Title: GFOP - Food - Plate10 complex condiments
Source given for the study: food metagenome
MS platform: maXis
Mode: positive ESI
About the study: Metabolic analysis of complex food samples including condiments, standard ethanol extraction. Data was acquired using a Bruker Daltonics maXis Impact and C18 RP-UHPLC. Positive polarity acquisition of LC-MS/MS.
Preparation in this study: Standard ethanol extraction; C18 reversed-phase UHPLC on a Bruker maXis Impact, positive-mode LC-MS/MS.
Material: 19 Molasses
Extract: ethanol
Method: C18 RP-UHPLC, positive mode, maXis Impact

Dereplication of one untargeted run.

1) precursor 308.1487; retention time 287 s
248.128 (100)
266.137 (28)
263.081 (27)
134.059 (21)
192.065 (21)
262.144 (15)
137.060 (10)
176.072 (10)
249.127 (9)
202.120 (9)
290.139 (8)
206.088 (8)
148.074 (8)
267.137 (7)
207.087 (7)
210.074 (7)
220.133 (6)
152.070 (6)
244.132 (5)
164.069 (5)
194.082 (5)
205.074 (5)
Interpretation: Ion C16H22NO5+, likely [M+H]+ of C16H21NO5; structure open. Estimated probability 0.71.
Fragment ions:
134.059 C8H8NO+
148.074 C9H10NO+
152.070 C8H10NO2+
164.069 C9H10NO2+
192.065 C10H10NO3+
202.120 C13H16NO+
210.074 C10H12NO4+
220.133 C13H18NO2+
244.132 C15H18NO2+
248.128 C14H18NO3+
262.144 C15H20NO3+
266.137 C14H20NO4+
290.139 C16H20NO4+

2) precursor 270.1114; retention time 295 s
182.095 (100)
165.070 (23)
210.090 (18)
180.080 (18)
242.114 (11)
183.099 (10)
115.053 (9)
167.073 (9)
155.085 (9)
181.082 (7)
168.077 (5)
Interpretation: Ion C16H16NO3+, likely [M+H]+ of C16H15NO3; structure open. Estimated probability 0.96.
Fragment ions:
115.053 C9H7+
155.085 C12H11+
165.070 C13H9+
180.080 C13H10N+
182.095 C13H12N+
210.090 C14H12NO+

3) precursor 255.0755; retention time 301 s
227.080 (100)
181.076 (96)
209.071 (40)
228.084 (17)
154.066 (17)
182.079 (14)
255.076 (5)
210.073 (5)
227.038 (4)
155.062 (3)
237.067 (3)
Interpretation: Ion C14H11N2O3+, likely [M+H]+ of C14H10N2O3; structure open. Estimated probability 1.00.
Fragment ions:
181.076 C12H9N2+
209.071 C13H9N2O+
227.080 C13H11N2O2+
255.076 precursor
Candidates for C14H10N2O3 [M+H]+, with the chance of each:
9H-Pyrido(3,4-b)indole-3-carboxylic acid, 1-acetyl-, CC(=O)c1nc(C(=O)O)cc2c1[nH]c1ccccc12 (15%)
O=C(O)c1cc2c([nH]c3ccccc32)c(C=CO)n1 (in silico) (10%)
not listed (75%)

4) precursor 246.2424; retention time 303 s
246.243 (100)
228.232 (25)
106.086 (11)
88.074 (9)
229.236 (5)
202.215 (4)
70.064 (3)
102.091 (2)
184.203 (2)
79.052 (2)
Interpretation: Ion formula C14H32NO2+; adduct and structure open. Estimated probability 1.00.
Fragment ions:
202.215 C12H28NO+
228.232 C14H30NO+
246.243 precursor

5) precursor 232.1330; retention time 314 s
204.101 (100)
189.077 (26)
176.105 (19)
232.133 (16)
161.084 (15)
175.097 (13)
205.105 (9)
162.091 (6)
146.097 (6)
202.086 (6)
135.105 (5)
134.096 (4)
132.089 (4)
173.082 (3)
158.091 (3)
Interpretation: Ion C14H18NO2+, likely [M+H]+ of C14H17NO2; structure open. Estimated probability 0.71.
Fragment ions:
134.096 C9H12N+
146.097 C10H12N+
161.084 C10H11NO+•
162.091 C10H12NO+
175.097 C11H13NO+•
176.105 C11H14NO+
189.077 C11H11NO2+•
202.086 C12H12NO2+
204.101 C12H14NO2+
232.133 precursor
Candidates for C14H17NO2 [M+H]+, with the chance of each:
6-ethoxy-2,2,4-trimethylquinolin-8-one, CCOC1=CC(=O)C2=NC(C)(C)C=C(C)C2=C1 (17%)
not listed (83%)

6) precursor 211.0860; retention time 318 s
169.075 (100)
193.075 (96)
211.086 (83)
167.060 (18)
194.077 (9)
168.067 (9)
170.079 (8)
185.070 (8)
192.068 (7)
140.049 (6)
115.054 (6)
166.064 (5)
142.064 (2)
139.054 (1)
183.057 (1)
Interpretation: 1-acetyl beta carboline, C13H10N2O, [M+H]+, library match (level 2). SMILES CC(=O)c1nccc2c1[nH]c1ccccc12.
Fragment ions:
166.064 C12H8N+
167.060 C11H7N2+
169.075 C11H9N2+
185.070 C11H9N2O+
193.075 C13H9N2+
211.086 precursor

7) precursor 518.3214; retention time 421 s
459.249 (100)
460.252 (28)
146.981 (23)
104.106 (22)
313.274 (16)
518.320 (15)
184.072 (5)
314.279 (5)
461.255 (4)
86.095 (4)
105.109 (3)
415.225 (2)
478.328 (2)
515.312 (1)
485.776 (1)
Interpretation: [M+Na]+ of C24H50NO7P. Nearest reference: LPC 16:0; the fit is partial.
Fragment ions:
86.095 C5H12N+
104.106 C5H14NO+
146.981 C2H5NaO4P+
459.249 C21H41NaO7P+
518.320 precursor

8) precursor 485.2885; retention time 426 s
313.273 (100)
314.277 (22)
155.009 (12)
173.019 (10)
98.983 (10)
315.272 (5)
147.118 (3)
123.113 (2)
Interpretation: C22H45O9P, seen as [M+H]+: LPG 16:0.
Fragment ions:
155.009 C3H8O5P+
173.019 C3H10O6P+
313.273 C19H37O3+

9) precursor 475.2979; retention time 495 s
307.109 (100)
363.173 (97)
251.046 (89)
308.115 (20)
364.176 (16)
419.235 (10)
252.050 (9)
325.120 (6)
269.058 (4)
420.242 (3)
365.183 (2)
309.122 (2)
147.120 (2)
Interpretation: Ion C28H44O4P+, likely [M+H]+ of C28H43O4P; structure open. Estimated probability 0.90.
Fragment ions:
307.109 C16H20O4P+
419.235 C24H36O4P+
Candidates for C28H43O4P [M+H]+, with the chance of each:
bis(2,4-ditert-butylphenyl) hydrogen phosphate, CC(C)(C)c1ccc(OP(=O)(O)Oc2ccc(C(C)(C)C)cc2C(C)(C)C)c(C(C)(C)C)c1 (30%)
bis(2,6-ditert-butylphenyl) hydrogen phosphate, CC(C)(C)c1cccc(C(C)(C)C)c1OP(=O)(O)Oc1c(C(C)(C)C)cccc1C(C)(C)C (7%)
CC(C)(C)CC(C)(C)c1ccc(OP(=O)(O)Oc2ccc(C(C)(C)CC(C)(C)C)cc2)cc1 (4%)
bis(3,5-ditert-butylphenyl) hydrogen phosphate, CC(C)(C)c1cc(OP(=O)(O)Oc2cc(C(C)(C)C)cc(C(C)(C)C)c2)cc(C(C)(C)C)c1 (3%)
not listed (56%)

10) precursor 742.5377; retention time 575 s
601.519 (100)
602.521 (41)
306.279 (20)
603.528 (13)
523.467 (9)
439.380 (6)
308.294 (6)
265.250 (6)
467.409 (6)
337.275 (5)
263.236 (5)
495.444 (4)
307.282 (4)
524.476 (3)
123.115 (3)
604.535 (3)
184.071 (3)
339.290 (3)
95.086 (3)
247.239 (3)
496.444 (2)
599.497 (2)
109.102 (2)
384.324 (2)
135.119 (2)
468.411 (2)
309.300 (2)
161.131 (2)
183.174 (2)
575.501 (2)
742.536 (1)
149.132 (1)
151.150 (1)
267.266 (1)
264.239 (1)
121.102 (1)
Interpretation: phosphatidylethanolamine; PE 36:3; C41H76NO8P; [M+H]+.
Fragment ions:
263.236 C18H31O+
265.250 C18H33O+
306.279 C20H36NO+
308.294 C20H38NO+
467.409 C29H55O4+
523.467 C33H63O4+
601.519 C39H69O4+
603.528 C39H71O4+
742.536 precursor

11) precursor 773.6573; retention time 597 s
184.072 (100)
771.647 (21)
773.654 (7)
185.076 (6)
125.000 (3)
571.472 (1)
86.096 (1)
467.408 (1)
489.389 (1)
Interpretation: Lipid SM 39:1;O2 (C44H89N2O6P, [M+H]+); chains and positions are not fixed. Estimated probability 0.95.
Fragment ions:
184.072 C5H15NO4P+

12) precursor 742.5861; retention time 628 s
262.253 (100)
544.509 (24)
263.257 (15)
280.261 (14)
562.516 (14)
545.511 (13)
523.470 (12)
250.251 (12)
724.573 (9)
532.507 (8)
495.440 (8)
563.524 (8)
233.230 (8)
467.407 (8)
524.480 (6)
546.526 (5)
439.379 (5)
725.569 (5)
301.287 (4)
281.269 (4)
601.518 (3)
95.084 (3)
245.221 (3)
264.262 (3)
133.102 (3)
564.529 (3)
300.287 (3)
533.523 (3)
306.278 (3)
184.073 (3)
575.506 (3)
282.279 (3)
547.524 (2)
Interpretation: Ion C42H80NO9+, likely [M+H]+ of C42H79NO9; structure open. Class: Sphingolipids. Estimated probability 0.98.
Fragment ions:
250.251 C17H32N+
262.253 C18H32N+
280.261 C18H34NO+
467.407 C29H55O4+
495.440 C31H59O4+
523.470 C33H63O4+
532.507 C35H66NO2+
544.509 C36H66NO2+
545.511 C33H69O5+
562.516 C36H68NO3+
724.573 C42H78NO8+

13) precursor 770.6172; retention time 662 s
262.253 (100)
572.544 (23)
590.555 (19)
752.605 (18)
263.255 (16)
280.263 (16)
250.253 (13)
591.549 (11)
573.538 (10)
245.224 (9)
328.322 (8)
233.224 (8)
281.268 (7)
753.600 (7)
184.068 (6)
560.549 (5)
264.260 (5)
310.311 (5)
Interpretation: Lipid HexCer 38:2;O3 (C44H83NO9, [M+H]+); chains and positions are not fixed. Estimated probability 0.99.
Fragment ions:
233.224 C17H29+
245.224 C18H29+
250.253 C17H32N+
262.253 C18H32N+
280.263 C18H34NO+
328.322 C20H42NO2+
591.549 C42H71O+
752.605 C44H82NO8+

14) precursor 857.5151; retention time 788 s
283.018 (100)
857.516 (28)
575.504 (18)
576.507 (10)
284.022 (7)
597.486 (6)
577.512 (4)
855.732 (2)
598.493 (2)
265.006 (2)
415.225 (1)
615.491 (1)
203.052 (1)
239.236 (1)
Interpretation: Ion C43H79NaO13P+, likely [M+Na]+ of C43H79O13P; structure open. Class: Glycerophospholipids. Estimated probability 0.99.
Fragment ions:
575.504 C37H67O4+
857.516 precursor
